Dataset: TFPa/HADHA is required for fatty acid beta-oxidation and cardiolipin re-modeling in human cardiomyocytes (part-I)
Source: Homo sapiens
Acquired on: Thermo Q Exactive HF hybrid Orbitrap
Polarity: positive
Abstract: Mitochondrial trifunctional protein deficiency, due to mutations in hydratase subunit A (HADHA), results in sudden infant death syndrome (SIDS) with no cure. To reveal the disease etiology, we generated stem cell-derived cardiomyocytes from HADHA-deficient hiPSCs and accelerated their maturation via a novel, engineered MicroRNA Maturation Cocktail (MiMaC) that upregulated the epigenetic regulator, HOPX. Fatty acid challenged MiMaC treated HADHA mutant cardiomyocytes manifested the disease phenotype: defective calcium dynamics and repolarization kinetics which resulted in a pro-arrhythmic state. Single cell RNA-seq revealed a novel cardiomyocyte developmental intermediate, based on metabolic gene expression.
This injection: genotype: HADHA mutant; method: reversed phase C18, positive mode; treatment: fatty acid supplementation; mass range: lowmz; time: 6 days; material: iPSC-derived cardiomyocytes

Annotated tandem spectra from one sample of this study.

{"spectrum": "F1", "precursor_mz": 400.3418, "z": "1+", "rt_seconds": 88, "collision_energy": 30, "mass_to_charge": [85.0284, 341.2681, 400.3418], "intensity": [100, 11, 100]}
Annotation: Fragments: 341.2681 C20H37O4+, 85.0284 C4H5O2+. Composition C23H46NO4+; not identified further.

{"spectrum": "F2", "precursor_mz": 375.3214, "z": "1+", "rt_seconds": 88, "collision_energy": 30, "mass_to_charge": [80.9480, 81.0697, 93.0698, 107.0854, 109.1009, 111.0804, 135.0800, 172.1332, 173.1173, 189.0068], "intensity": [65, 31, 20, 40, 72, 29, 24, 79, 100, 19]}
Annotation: The ion is best explained as C20H43N2O4+.

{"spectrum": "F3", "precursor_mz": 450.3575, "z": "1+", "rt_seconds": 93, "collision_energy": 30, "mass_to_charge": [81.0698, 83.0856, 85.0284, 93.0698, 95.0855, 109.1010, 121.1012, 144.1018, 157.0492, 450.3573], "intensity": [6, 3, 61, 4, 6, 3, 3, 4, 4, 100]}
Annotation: Composition C27H48NO4+; not identified further. Likely class: Fatty Acyls.

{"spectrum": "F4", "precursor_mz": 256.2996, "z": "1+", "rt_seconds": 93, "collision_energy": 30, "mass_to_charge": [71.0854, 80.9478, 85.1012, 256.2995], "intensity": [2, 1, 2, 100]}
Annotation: Composition C17H38N+; not identified further.

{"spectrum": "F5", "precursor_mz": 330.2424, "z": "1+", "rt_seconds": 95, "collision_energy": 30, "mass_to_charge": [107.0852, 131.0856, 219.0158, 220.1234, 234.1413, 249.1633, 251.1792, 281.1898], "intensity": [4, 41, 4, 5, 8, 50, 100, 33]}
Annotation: Fragment formulas: 281.1898 C20H25O+, 251.1792 C19H23+, 249.1633 C19H21+, 131.0856 C10H11+. Ion formula probably C21H32NO2+.

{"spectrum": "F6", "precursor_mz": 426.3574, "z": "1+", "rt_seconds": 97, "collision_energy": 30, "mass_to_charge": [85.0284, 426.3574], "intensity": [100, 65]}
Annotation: Composition C25H48NO4+; not identified further. Likely class: Fatty Acyls.

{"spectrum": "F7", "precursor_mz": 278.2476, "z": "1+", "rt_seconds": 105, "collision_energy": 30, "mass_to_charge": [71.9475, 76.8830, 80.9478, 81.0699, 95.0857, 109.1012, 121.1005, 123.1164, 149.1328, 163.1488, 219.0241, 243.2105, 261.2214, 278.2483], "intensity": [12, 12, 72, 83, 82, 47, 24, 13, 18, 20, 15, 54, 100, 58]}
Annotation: Composition C18H32NO+; not identified further.

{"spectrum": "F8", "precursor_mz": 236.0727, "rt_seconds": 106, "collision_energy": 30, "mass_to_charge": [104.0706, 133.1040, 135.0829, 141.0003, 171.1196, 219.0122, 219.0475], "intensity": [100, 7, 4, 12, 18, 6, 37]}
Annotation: Unknown.

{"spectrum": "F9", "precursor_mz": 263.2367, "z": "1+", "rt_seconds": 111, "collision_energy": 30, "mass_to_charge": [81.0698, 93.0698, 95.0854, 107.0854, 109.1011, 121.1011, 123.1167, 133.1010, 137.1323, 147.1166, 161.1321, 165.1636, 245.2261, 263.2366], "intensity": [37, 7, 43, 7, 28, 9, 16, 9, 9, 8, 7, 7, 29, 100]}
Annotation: Composition C18H31O+; not identified further. Likely class: Fatty Acyls.

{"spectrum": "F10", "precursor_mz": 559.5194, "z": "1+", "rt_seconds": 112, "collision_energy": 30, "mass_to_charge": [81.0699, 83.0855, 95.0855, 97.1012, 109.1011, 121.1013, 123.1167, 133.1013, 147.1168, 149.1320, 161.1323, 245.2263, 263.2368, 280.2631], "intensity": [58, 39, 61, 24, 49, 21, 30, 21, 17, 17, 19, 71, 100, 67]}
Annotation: Composition C36H67N2O2+; not identified further.

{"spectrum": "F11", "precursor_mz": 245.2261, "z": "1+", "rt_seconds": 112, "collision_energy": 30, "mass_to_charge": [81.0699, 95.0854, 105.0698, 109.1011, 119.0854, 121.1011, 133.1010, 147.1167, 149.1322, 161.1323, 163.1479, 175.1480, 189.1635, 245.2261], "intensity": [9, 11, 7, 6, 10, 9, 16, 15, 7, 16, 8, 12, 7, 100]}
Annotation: Composition C18H29+; not identified further. May be an in-source fragment.

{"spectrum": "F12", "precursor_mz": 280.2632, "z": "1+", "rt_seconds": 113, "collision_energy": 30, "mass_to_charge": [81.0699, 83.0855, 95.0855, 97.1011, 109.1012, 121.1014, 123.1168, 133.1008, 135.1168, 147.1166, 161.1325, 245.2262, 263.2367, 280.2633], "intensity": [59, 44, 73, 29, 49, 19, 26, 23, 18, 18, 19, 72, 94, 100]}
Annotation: Composition C18H34NO+; not identified further.

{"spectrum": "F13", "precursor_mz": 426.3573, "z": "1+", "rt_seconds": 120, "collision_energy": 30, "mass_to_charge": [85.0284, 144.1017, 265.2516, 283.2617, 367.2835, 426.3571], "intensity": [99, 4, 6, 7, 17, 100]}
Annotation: Fragment formulas: 367.2835 C22H39O4+, 265.2516 C18H33O+, 85.0284 C4H5O2+. Composition C25H48NO4+; not identified further. Likely class: Fatty Acyls.

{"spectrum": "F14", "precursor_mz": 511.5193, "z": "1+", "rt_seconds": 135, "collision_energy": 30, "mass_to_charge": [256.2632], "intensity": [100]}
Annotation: Composition C32H67N2O2+; not identified further. Likely class: Fatty Acyls.

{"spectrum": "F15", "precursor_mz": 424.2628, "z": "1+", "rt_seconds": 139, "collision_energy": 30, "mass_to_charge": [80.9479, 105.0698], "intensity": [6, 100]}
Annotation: Composition C30H34NO+; not identified further.
Chance of each structure for C30H30O [M+NH4]+: 2,4,5-tris(1-phenylethyl)phenol, CC(c1ccccc1)c1cc(C(C)c2ccccc2)c(C(C)c2ccccc2)cc1O (0.23); 2,3,6-tris(1-phenylethyl)phenol, CC(c1ccccc1)c1ccc(C(C)c2ccccc2)c(C(C)c2ccccc2)c1O (0.14); 2,4,6-tris(1-phenylethyl)phenol, CC(c1ccccc1)c1cc(C(C)c2ccccc2)c(O)c(C(C)c2ccccc2)c1 (0.08); 2,3,5-tris(1-phenylethyl)phenol, CC(c1ccccc1)c1cc(O)c(C(C)c2ccccc2)c(C(C)c2ccccc2)c1 (0.05); 3,4,5-tris(1-phenylethyl)phenol, CC(c1ccccc1)c1cc(O)cc(C(C)c2ccccc2)c1C(C)c1ccccc1 (0.04); other (0.46)

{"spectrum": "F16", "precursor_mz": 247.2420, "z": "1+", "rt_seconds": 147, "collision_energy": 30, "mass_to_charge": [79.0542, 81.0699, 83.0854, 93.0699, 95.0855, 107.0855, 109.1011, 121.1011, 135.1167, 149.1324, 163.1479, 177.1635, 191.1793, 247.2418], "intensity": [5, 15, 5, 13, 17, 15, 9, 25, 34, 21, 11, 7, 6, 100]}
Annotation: Peaks explained: 149.1324 C11H17+, 135.1167 C10H15+, 121.1011 C9H13+, 107.0855 C8H11+, 95.0855 C7H11+, 81.0699 C6H9+. Composition C18H31+; not identified further. May be an in-source fragment.

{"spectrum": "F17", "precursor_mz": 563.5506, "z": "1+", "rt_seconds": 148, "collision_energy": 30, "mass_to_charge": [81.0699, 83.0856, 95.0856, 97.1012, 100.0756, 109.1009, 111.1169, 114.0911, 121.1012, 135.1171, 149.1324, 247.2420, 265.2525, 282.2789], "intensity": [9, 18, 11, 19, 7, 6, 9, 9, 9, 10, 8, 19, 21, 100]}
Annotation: Composition C36H71N2O2+; not identified further. Likely class: Fatty Acyls.

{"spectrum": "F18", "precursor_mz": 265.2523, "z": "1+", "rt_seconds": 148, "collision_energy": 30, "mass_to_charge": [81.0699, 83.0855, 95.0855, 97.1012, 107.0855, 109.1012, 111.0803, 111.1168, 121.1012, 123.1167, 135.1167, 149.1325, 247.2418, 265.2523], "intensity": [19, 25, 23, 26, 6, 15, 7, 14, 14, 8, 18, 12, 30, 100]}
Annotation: Main product ions: 247.2418 C18H31+, 97.1012 C7H13+, 95.0855 C7H11+, 83.0855 C6H11+. Composition C18H33O+; not identified further. Likely class: Fatty Acyls.

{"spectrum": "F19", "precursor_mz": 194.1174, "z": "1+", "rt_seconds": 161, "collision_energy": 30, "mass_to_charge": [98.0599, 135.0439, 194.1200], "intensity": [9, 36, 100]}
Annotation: Composition C11H16NO2+; not identified further.

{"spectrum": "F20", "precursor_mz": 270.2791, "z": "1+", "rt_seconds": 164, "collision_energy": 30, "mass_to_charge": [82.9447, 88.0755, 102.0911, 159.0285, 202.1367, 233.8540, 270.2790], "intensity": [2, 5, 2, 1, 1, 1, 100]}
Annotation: Composition C17H36NO+; not identified further.
Chance of each structure for C17H35NO [M+H]+: Capsi-amide, CC(=O)NCCCCCCCCCCCCC(C)C (0.31); 4-tridecylmorpholine, CCCCCCCCCCCCCN1CCOCC1 (0.09); 4-(10-methyldodecyl)morpholine, CCC(C)CCCCCCCCCN1CCOCC1 (0.08); other (0.52)
